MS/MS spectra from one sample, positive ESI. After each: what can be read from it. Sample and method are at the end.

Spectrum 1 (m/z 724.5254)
>30%: 184.072 / 361.271 [C23H37O3+]
10-30%: 364.255 / 363.292 / 362.273 / 123.119 / 266.288 / 365.268 [C22H37O4+] / 203.174 / 337.268 / 280.259 / 330.279 [C22H36NO+] / 105.071 / 583.508 [C39H67O3+] / 721.470 / 185.077 / 585.531 / 390.274 [C20H41NO4P+] / 269.230 / 586.532 / 204.180
<10%: 273.216 / 261.218 [C18H29O+] / 369.183 / 268.297 [C18H38N+] / 307.295 / 584.497 / 373.282 [C21H42O3P+] / 93.066 / 108.095 / 222.225 / 94.073 / 279.265 [C19H35O+] / 378.302 [C23H40NO3+] / 482.381 / 133.103
Result: Ion formula C41H75NO7P+; adduct and structure open. Likely class: Glycerophospholipids. Retention time: 836 s.

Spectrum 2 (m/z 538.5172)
>30%: 264.267 [C18H34N+]
10-30%: 265.272 / 252.267 [C17H34N+] / 282.278 [C18H36NO+]
<10%: 256.265 / 284.290 / 283.282 / 266.276 / 522.522 / 253.269 / 520.513 / 503.505 / 123.118 / 523.533 / 300.284
Result: [M+H]+ of Cer 18:1;O2/16:0, C34H67NO3 (rule-based lipid annotation). Double-bond positions are not determined. Retention time: 830 s.

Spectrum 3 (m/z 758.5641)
>30%: 184.073
10-30%: 185.077 / 758.566 [precursor]
<10%: 124.999 [C2H6O4P+] / 123.120 / 156.189 / 337.288 / 616.566 / 184.039 / 575.512 / 435.291 / 496.333 / 553.516 / 615.561 / 339.155 / 361.155 / 611.740 / 309.309 / 332.294 / 478.345 / 756.526 / 186.074 / 186.123 / 310.323 / 385.266 / 155.178 / 682.496 / 614.564 / 174.006 / 697.481 / 473.242 / 124.118 / 713.527 / 257.995 / 339.287 / 617.545
Result: Lipid: PC 34:2 (C42H80NO8P, [M+H]+). Retention time: 882 s.

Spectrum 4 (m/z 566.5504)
>30%: 264.267 [C18H34N+] / 282.280 [C18H36NO+]
10-30%: 265.270 / 252.267 [C17H34N+] / 548.546
<10%: 310.314 / 284.291 [C18H38NO+] / 308.300 / 262.248 / 311.313 / 196.086 / 530.532 [C36H68NO+ loss of 2 H2O] / 253.277 / 564.548 / 176.808 / 97.106 / 300.297 / 286.267 / 123.114 / 137.060 [C8H9O2+] / 263.265 / 339.287 [C21H39O3+] / 182.074 / 266.286 / 401.377 / 227.141 / 306.277 [C20H36NO+] / 236.238 [C16H30N+] / 266.263 / 149.135 / 302.302 [C18H40NO2+] / 312.307 / 566.558 / 263.985 / 96.079 / 285.234
Result: Cer 18:1;O2/18:0, C36H71NO3, [M+H]+; ceramide by its class-specific fragments. Double-bond positions are not determined. Retention time: 853 s.

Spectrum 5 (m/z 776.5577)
>30%: 184.073 / 637.553 [C43H73O3+] / 385.276 / 387.290
10-30%: 639.561 / 389.291 / 386.275 / 392.296 / 633.585 / 93.072 / 638.544 / 774.179 / 159.115 [C12H15+] / 307.297 [C21H39O+] / 107.086 [C8H11+] / 183.206 / 263.239 / 294.304 / 312.327 [C20H42NO+] / 197.227 [C14H29+] / 209.190 [C14H25O+] / 92.057 / 141.163 [C10H21+] / 390.270 / 133.101 [C10H13+] / 265.264 / 272.020 / 417.339
<10%: 253.299 / 483.428 / 722.487 / 145.098 / 267.278 / 313.293 / 465.241 [C25H38O6P+] / 633.504
Result: Best ion formula, uncertain: C45H79NO7P+. Likely class: Glycerophospholipids. Retention time: 867 s.

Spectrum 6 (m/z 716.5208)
>30%: 184.073 / 575.507
10-30%: 577.515 [C37H69O4+] / 576.497 [C36H66NO4+] / 221.230
<10%: 308.309 / 184.046 / 239.238 / 579.542 / 137.130 / 478.313 / 294.296 / 151.144 / 578.511 [C36H68NO4+] / 267.177 / 189.163 [C14H21+] / 605.284 / 578.859 / 149.137 / 121.103 / 145.101 [C11H13+] / 163.114 / 165.167 / 185.066 / 95.083 / 306.287 / 153.167 / 573.492 / 247.232 / 340.285 [C20H38NO3+] / 559.281 / 161.132 [C12H17+] / 313.283 / 103.081 / 263.245 / 307.277
Result: Ion formula C39H75NO8P+; adduct and structure open. Likely class: Glycerophospholipids. Retention time: 847 s.

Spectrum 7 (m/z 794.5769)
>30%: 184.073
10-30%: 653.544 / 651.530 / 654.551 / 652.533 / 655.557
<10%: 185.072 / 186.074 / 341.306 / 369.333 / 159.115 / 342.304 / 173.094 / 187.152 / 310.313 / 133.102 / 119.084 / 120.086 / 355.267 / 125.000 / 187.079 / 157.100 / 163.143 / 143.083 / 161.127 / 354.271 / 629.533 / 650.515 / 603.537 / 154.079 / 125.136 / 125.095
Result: Not annotated. Retention time: 833 s.

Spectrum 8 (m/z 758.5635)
>30%: 184.073
10-30%: 758.568 [precursor] / 634.102 / 146.989 / 756.993
<10%: 121.106 / 109.103 / 756.509 / 211.031 / 616.524 / 562.429 / 284.022 / 181.020 / 185.076 / 98.982 [H4O4P+] / 551.508 / 451.318 [C23H48O6P+] / 756.467 / 171.027 [C7H7O5+] / 496.339 [C24H51NO7P+] / 581.376 / 619.453 / 648.617 / 159.115 [C12H15+] / 242.102 [C11H16NO5+] / 501.005 / 714.012 / 737.506 / 617.563 [C37H78O4P+] / 732.418 / 595.453 / 574.496 / 741.641
Result: Level 3: PC 34:2 | C42H80NO8P | [M+H]+. Sum composition; the individual chains are not resolved. Retention time: 913 s.

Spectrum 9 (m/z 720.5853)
>30%: 184.073
10-30%: 148.991 / 623.506 / 577.522 / 580.544 / 211.013 / 642.957 / 166.064 [C12H8N+] / 389.237 / 546.374 / 111.118 / 575.512 [C34H72O4P+]
<10%: 478.324 [C24H49NO6P+] / 363.173 / 213.160 / 121.097 / 186.075 / 156.184 / 239.236 [C16H31O+] / 269.256 / 511.267 / 203.035 / 332.303 / 446.258 / 497.904 / 674.988 / 265.257 / 280.261 [C18H34NO+] / 657.588 / 279.274 / 622.398 / 257.145 / 155.034 [C7H7O4+] / 602.505 / 578.516 / 628.415
Result: [M+H]+ of PC O-32:0, C40H82NO7P (rule-based lipid annotation). Retention time: 874 s.

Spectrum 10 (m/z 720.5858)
>30%: 184.073
10-30%: 185.076 / 577.510
<10%: 720.583 [precursor] / 125.002 / 578.520 [C33H73NO4P+] / 361.271 / 718.594 / 186.079 / 576.511 / 175.148 / 137.132 / 149.135 / 155.005 / 183.850
Result: ether phosphatidylcholine; PC O-32:0; C40H82NO7P; [M+H]+. Retention time: 843 s.

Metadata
Organism: Mus musculus
Acquired on: maXis
Preparation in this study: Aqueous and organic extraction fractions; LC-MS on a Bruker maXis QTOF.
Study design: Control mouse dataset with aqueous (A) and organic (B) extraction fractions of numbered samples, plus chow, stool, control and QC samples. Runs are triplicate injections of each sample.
Extract: aqueous
Study: Mouse dataset
Keywords: Mouse
